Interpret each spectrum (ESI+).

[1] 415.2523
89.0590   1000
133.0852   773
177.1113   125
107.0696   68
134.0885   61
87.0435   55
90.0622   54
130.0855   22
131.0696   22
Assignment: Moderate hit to Nonaethylene glycol, OCCOCCOCCOCCOCCOCCOCCOCCOCCO; C18H38O10 as [M+H]+. The formula is firmer than the structure. Class: Organic oxygen compounds / Organooxygen compounds. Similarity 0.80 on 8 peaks. Observed at 208 s.
Peak formulas, by exact mass: m/z 177.1113 C8H17O4+ | m/z 133.0852 C6H13O3+ | m/z 131.0696 C6H11O3+ | m/z 107.0696 C4H11O3+ | m/z 89.0590 C4H9O2+ | m/z 87.0435 C4H7O2+

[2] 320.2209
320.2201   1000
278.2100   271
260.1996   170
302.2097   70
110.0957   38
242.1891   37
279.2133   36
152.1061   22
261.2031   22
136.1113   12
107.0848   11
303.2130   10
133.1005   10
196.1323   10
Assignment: Likely formula C19H29NO3 ([M+H]+, ion C19H30NO3+). Observed at 233 s.
Peak formulas, by exact mass: m/z 320.2201 precursor | m/z 302.2097 C19H28NO2+ | m/z 278.2100 C17H28NO2+ | m/z 260.1996 C17H26NO+ | m/z 242.1891 C17H24N+ | m/z 152.1061 C9H14NO+ | m/z 136.1113 C9H14N+ | m/z 110.0957 C7H12N+

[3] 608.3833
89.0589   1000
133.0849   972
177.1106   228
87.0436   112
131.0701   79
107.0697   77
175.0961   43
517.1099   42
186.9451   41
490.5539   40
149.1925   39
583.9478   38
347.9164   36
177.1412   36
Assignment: HO-PEG13-OH, OCCOCCOCCOCCOCCOCCOCCOCCOCCOCCOCCOCCOCCO; C26H54O14, [M+NH4]+. No standard was run. Likely class: Organooxygen compounds. Observed at 249 s.
Candidates for C26H54O14 [M+NH4]+, with the chance of each: HO-PEG13-OH, OCCOCCOCCOCCOCCOCCOCCOCCOCCOCCOCCOCCOCCO (0.95) | not listed (0.05)
Peak formulas, by exact mass: m/z 177.1106 C8H17O4+ (*CCOCCOCCOCCO) | m/z 175.0961 C8H15O4+ | m/z 133.0849 C6H13O3+ (*CCOCCOCCO) | m/z 131.0701 C6H11O3+ | m/z 107.0697 C4H11O3+ (*OCCOCCO) | m/z 89.0589 C4H9O2+ (*CCOCCO) | m/z 87.0436 C4H7O2+

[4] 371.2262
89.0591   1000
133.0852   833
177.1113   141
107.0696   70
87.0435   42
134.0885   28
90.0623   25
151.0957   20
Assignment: Ion formula C16H35O9+; adduct and structure open. Likely class: Organooxygen compounds. Observed at 195 s.
Peak formulas, by exact mass: m/z 177.1113 C8H17O4+ | m/z 133.0852 C6H13O3+ | m/z 107.0696 C4H11O3+ | m/z 89.0591 C4H9O2+ | m/z 87.0435 C4H7O2+

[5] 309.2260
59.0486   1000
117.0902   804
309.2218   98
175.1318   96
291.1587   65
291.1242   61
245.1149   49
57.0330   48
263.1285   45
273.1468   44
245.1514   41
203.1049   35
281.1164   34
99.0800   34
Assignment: Likely formula C15H32O6 ([M+H]+, ion C15H33O6+). Likely class: Organooxygen compounds. Observed at 299 s.
Candidates for C15H32O6 [M+H]+, with the chance of each: PPG (5), CC(O)COC(C)COC(C)COC(C)COC(C)CO (0.30) | CC(O)COCC(C)OC(C)COCC(C)OC(C)CO (0.04) | CC(O)COC(C)COCC(C)OCC(C)OCC(C)O (0.04) | not listed (0.62)
Peak formulas, by exact mass: m/z 309.2218 precursor | m/z 175.1318 C9H19O3+ | m/z 117.0902 C6H13O2+ | m/z 59.0486 C3H7O+ | m/z 57.0330 C3H5O+

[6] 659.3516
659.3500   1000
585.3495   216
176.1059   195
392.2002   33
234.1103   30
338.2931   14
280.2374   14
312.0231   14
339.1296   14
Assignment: Unknown. Observed at 315 s.

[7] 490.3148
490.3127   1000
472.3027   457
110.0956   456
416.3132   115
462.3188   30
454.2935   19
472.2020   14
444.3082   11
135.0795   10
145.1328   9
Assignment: Ion formula C28H44NO6+; adduct and structure open. Observed at 364 s.
Peak formulas, by exact mass: m/z 490.3127 precursor | m/z 472.3027 C28H42NO5+ | m/z 462.3188 C27H44NO5+ | m/z 454.2935 C28H40NO4+ | m/z 416.3132 C26H42NO3+ | m/z 110.0956 C7H12N+

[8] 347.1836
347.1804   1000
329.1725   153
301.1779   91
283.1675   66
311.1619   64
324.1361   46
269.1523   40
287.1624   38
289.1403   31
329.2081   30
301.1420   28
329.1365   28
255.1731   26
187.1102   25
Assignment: Unassigned. Observed at 415 s.

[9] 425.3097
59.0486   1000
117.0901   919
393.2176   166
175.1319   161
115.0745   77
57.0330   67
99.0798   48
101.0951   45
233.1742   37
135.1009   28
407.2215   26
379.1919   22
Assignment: Tentative: PPG (7) (C21H44O8, [M+H]+), CC(O)COC(C)COC(C)COC(C)COC(C)COC(C)COC(C)CO, or a close isomer. (Organic oxygen compounds > Organooxygen compounds). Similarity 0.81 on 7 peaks. Observed at 390 s.
Peak formulas, by exact mass: m/z 175.1319 C9H19O3+ | m/z 117.0901 C6H13O2+ | m/z 115.0745 C6H11O2+ | m/z 99.0798 C6H11O+ | m/z 59.0486 C3H7O+ | m/z 57.0330 C3H5O+

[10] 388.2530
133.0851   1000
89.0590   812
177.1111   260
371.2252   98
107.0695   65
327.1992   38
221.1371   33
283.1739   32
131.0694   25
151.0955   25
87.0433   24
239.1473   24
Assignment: Octaethylene glycol, OCCOCCOCCOCCOCCOCCOCCOCCO; C16H34O9, [M+NH4]+. No standard was run. Likely class: Organooxygen compounds. Observed at 194 s.
Candidates for C16H34O9 [M+NH4]+, with the chance of each: Octaethylene glycol, OCCOCCOCCOCCOCCOCCOCCOCCO (0.90) | not listed (0.10)
Peak formulas, by exact mass: m/z 371.2252 C16H35O9+ | m/z 177.1111 C8H17O4+ (*CCOCCOCCOCCO) | m/z 133.0851 C6H13O3+ (*CCOCCOCCO) | m/z 107.0695 C4H11O3+ (*OCCOCCO) | m/z 89.0590 C4H9O2+ (*CCOCCO)

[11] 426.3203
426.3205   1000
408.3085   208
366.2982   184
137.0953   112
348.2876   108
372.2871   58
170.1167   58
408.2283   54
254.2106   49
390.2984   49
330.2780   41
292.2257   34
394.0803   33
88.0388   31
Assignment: Likely formula C24H43NO5 ([M+H]+, ion C24H44NO5+). Observed at 403 s.
Peak formulas, by exact mass: m/z 426.3205 precursor | m/z 408.3085 C24H42NO4+ | m/z 390.2984 C24H40NO3+ | m/z 372.2871 C24H38NO2+ | m/z 366.2982 C22H40NO3+ | m/z 348.2876 C22H38NO2+ | m/z 330.2780 C22H36NO+ | m/z 292.2257 C18H30NO2+ | m/z 254.2106 C15H28NO2+ | m/z 170.1167 C9H16NO2+ | m/z 137.0953 C9H13O+ | m/z 88.0388 C3H6NO2+

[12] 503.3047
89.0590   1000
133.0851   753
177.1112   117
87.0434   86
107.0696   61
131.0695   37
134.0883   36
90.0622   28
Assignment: undecaethylene glycol, C22H46O12, [M+H]+, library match (level 2). SMILES OCCOCCOCCOCCOCCOCCOCCOCCOCCOCCOCCO. Class: Organic oxygen compounds / Organooxygen compounds. Observed at 232 s.
Peak formulas, by exact mass: m/z 177.1112 C8H17O4+ (*CCOCCOCCOCCO) | m/z 133.0851 C6H13O3+ (*CCOCCOCCO) | m/z 131.0695 C6H11O3+ | m/z 107.0696 C4H11O3+ (*OCCOCCO) | m/z 89.0590 C4H9O2+ (*CCOCCO) | m/z 87.0434 C4H7O2+

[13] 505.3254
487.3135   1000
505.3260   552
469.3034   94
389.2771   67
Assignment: Ion formula C28H45N2O6+; adduct and structure open. Observed at 375 s.
Peak formulas, by exact mass: m/z 505.3260 precursor | m/z 487.3135 C28H43N2O5+ | m/z 469.3034 C28H41N2O4+ | m/z 389.2771 C23H37N2O3+

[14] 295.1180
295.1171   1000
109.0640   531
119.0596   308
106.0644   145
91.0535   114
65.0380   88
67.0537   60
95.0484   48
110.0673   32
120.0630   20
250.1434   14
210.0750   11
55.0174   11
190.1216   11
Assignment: Likely formula C16H14N4O2 ([M+H]+, ion C16H15N4O2+). Observed at 284 s.
Peak formulas, by exact mass: m/z 295.1171 precursor | m/z 119.0596 C7H7N2+ | m/z 109.0640 C7H9O+ | m/z 106.0644 C7H8N+ | m/z 95.0484 C6H7O+ | m/z 91.0535 C7H7+ | m/z 67.0537 C5H7+ | m/z 65.0380 C5H5+

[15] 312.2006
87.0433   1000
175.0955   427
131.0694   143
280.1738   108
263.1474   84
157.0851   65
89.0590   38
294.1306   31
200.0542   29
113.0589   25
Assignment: Likely formula C13H26O7 ([M+NH4]+, ion C13H30NO7+). Likely class: Organooxygen compounds. Observed at 216 s.
Candidates for C13H26O7 [M+NH4]+, with the chance of each: COCCOCCOCCOCCOCCOC(C)=O (0.18) | 2-methoxy-1,4,7,10,13,16-hexaoxacyclooctadecane, COC1COCCOCCOCCOCCOCCO1 (0.07) | COCCOCCOCCOCCOCCOCC=O (0.03) | not listed (0.72)
Peak formulas, by exact mass: m/z 280.1738 C12H26NO6+ | m/z 263.1474 C12H23O6+ | m/z 157.0851 C8H13O3+ | m/z 131.0694 C6H11O3+ | m/z 87.0433 C4H7O2+

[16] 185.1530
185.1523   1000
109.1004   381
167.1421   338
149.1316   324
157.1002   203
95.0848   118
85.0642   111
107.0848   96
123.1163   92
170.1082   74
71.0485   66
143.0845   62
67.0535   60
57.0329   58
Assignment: Likely formula C11H20O2 ([M+H]+, ion C11H21O2+). Observed at 410 s.
Peak formulas, by exact mass: m/z 185.1523 precursor | m/z 167.1421 C11H19O+ | m/z 149.1316 C11H17+ | m/z 123.1163 C9H15+ | m/z 109.1004 C8H13+ | m/z 107.0848 C8H11+ | m/z 95.0848 C7H11+ | m/z 85.0642 C5H9O+ | m/z 71.0485 C4H7O+ | m/z 67.0535 C5H7+ | m/z 57.0329 C3H5O+

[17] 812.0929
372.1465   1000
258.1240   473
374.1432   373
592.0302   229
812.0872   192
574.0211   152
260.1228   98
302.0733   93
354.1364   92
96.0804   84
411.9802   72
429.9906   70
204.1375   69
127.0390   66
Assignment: Not annotated. Observed at 369 s.

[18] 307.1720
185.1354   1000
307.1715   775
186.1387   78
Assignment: No annotation. Observed at 252 s.

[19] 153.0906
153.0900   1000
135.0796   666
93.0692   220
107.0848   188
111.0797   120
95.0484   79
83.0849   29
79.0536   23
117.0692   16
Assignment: Ion formula C9H13O2+; adduct and structure open. Observed at 200 s.
Peak formulas, by exact mass: m/z 153.0900 precursor | m/z 135.0796 C9H11O+ | m/z 111.0797 C7H11O+ | m/z 107.0848 C8H11+ | m/z 95.0484 C6H7O+ | m/z 93.0692 C7H9+ | m/z 83.0849 C6H11+

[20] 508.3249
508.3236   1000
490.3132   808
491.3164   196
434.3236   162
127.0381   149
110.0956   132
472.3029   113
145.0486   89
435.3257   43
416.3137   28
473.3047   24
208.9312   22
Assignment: Ion formula C28H46NO7+; adduct and structure open. Observed at 326 s.
Peak formulas, by exact mass: m/z 508.3236 precursor | m/z 490.3132 C28H44NO6+ | m/z 472.3029 C28H42NO5+ | m/z 434.3236 C26H44NO4+ | m/z 145.0486 C6H9O4+ | m/z 127.0381 C6H7O3+ | m/z 110.0956 C7H12N+

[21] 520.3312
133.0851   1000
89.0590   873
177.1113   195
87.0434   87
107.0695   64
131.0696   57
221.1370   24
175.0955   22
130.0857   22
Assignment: Neutral formula C22H46O12 ([M+NH4]+); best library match undecaethylene glycol, SMILES OCCOCCOCCOCCOCCOCCOCCOCCOCCOCCOCCO. Compound class: Organooxygen compounds. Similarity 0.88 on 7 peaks. Observed at 231 s.
Peak formulas, by exact mass: m/z 221.1370 C10H21O5+ (*CCOCCOCCOCCOCCO) | m/z 177.1113 C8H17O4+ (*CCOCCOCCOCCO) | m/z 175.0955 C8H15O4+ | m/z 133.0851 C6H13O3+ (*CCOCCOCCO) | m/z 131.0696 C6H11O3+ | m/z 89.0590 C4H9O2+ (*CCOCCO) | m/z 87.0434 C4H7O2+

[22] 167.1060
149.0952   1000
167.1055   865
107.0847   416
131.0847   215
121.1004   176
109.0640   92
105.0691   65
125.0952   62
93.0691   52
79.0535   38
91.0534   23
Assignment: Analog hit: Anatoxin A | CC(=O)C1=CCCC2CCC1N2 | [M+H]+ | delta +0.9840 | +O -HN. Formula C10H14O2, [M+H]+. Likely change: NH replaced by O (such as amide to acid). The scaffold is a hypothesis. Observed at 256 s.
Peak formulas, by exact mass: m/z 167.1055 precursor | m/z 149.0952 C10H13O+ | m/z 131.0847 C10H11+ | m/z 125.0952 C8H13O+ | m/z 121.1004 C9H13+ | m/z 109.0640 C7H9O+ | m/z 107.0847 C8H11+ | m/z 105.0691 C8H9+ | m/z 93.0691 C7H9+ | m/z 91.0534 C7H7+ | m/z 79.0535 C6H7+

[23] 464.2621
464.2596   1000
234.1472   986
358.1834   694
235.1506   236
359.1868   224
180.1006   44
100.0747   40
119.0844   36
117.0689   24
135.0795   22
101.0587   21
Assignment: Tentative composition C25H38NO7+. Observed at 276 s.
Peak formulas, by exact mass: m/z 464.2596 precursor | m/z 358.1834 C17H28NO7+ | m/z 234.1472 C14H20NO2+ | m/z 180.1006 C10H14NO2+ | m/z 100.0747 C5H10NO+

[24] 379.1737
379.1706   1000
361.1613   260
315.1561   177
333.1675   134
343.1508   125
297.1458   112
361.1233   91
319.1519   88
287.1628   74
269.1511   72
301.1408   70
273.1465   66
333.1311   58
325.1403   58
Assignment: Likely formula C20H26O7 ([M+H]+, ion C20H27O7+). Observed at 302 s.
Peak formulas, by exact mass: m/z 379.1706 precursor | m/z 361.1613 C20H25O6+ | m/z 343.1508 C20H23O5+ | m/z 333.1675 C19H25O5+ | m/z 333.1311 C18H21O6+ | m/z 325.1403 C20H21O4+ | m/z 319.1519 C18H23O5+ | m/z 315.1561 C19H23O4+ | m/z 301.1408 C18H21O4+ | m/z 297.1458 C19H21O3+ | m/z 287.1628 C18H23O3+ | m/z 273.1465 C17H21O3+ | m/z 269.1511 C18H21O2+

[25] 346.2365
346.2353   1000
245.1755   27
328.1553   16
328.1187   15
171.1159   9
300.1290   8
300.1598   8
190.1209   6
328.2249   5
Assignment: Ion formula C21H32NO3+; adduct and structure open. Observed at 249 s.
Candidates for C21H31NO3 [M+H]+, with the chance of each: C=C1C2CCC3(C1O)C1CC4C5(C)CCC(O)C4(C1N(C)C5)C3C2O (0.20) | CC12CCC3C(CCC4CCN5CCC43C5O)C1CC1OC(=O)CC12 (0.03) | CCN1CC2(C)CCC(O)C34C5CC6C=CC(O)(C(CC23)C14)C5C6O (in silico) (0.03) | not listed (0.74)
Peak formulas, by exact mass: m/z 346.2353 precursor | m/z 328.2249 C21H30NO2+ | m/z 245.1755 C16H23NO+• | m/z 190.1209 C12H16NO+ | m/z 171.1159 C13H15+

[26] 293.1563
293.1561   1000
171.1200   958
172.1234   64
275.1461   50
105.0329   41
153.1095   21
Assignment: Unknown. Observed at 205 s.

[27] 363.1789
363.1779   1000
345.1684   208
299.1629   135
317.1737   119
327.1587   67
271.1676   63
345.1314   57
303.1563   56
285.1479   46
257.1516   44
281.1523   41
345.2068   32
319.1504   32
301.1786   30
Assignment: Likely formula C20H26O6 ([M+H]+, ion C20H27O6+). Observed at 363 s.
Peak formulas, by exact mass: m/z 363.1779 precursor | m/z 345.1684 C20H25O5+ | m/z 303.1563 C18H23O4+ | m/z 301.1786 C19H25O3+ | m/z 299.1629 C19H23O3+ | m/z 281.1523 C19H21O2+ | m/z 271.1676 C18H23O2+ | m/z 257.1516 C17H21O2+

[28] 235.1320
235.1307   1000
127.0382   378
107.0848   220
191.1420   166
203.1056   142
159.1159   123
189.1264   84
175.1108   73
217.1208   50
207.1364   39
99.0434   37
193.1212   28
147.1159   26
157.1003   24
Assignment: Ion formula C14H19O3+; adduct and structure open. Observed at 269 s.
Peak formulas, by exact mass: m/z 235.1307 precursor | m/z 217.1208 C14H17O2+ | m/z 207.1364 C13H19O2+ | m/z 203.1056 C13H15O2+ | m/z 193.1212 C12H17O2+ | m/z 191.1420 C13H19O+ | m/z 189.1264 C13H17O+ | m/z 175.1108 C12H15O+ | m/z 159.1159 C12H15+ | m/z 157.1003 C12H13+ | m/z 147.1159 C11H15+ | m/z 127.0382 C6H7O3+ | m/z 107.0848 C8H11+ | m/z 99.0434 C5H7O2+

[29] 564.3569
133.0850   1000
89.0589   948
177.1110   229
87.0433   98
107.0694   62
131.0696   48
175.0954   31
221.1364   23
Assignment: C24H50O13, [M+NH4]+: dodecaethylene glycol or an isomer (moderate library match). OCCOCCOCCOCCOCCOCCOCCOCCOCCOCCOCCOCCO. Belongs to Organic oxygen compounds / Organooxygen compounds. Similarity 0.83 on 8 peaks. Observed at 240 s.
Peak formulas, by exact mass: m/z 221.1364 C10H21O5+ | m/z 177.1110 C8H17O4+ | m/z 175.0954 C8H15O4+ | m/z 133.0850 C6H13O3+ | m/z 131.0696 C6H11O3+ | m/z 89.0589 C4H9O2+ | m/z 87.0433 C4H7O2+

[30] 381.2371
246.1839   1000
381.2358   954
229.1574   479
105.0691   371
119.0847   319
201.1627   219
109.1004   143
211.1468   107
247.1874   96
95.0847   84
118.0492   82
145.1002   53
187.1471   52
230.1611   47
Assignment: Formula only (level 4): C20H32N2O5, [M+H]+. Observed at 281 s.
Peak formulas, by exact mass: m/z 381.2358 precursor | m/z 246.1839 C16H24NO+ | m/z 229.1574 C16H21O+ | m/z 201.1627 C15H21+ | m/z 187.1471 C14H19+ | m/z 145.1002 C11H13+ | m/z 119.0847 C9H11+ | m/z 118.0492 C4H8NO3+ | m/z 109.1004 C8H13+ | m/z 105.0691 C8H9+ | m/z 95.0847 C7H11+

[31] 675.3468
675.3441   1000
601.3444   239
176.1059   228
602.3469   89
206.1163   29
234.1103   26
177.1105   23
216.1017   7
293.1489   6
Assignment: Unknown. Observed at 293 s.

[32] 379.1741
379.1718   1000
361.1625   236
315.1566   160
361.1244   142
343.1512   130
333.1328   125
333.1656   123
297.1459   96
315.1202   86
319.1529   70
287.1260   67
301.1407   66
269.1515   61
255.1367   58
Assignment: Likely formula C20H26O7 ([M+H]+, ion C20H27O7+). Observed at 283 s.
Peak formulas, by exact mass: m/z 379.1718 precursor | m/z 361.1625 C20H25O6+ | m/z 343.1512 C20H23O5+ | m/z 319.1529 C18H23O5+ | m/z 315.1566 C19H23O4+ | m/z 315.1202 C18H19O5+ | m/z 301.1407 C18H21O4+ | m/z 297.1459 C19H21O3+ | m/z 287.1260 C17H19O4+ | m/z 269.1515 C18H21O2+ | m/z 255.1367 C17H19O2+

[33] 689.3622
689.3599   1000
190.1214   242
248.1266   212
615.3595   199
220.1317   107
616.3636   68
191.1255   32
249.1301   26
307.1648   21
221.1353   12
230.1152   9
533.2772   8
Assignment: Unassigned. Observed at 301 s.

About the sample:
Source given for the study: environmental samples
Instrument: LTQ Orbitrap Elite
Material: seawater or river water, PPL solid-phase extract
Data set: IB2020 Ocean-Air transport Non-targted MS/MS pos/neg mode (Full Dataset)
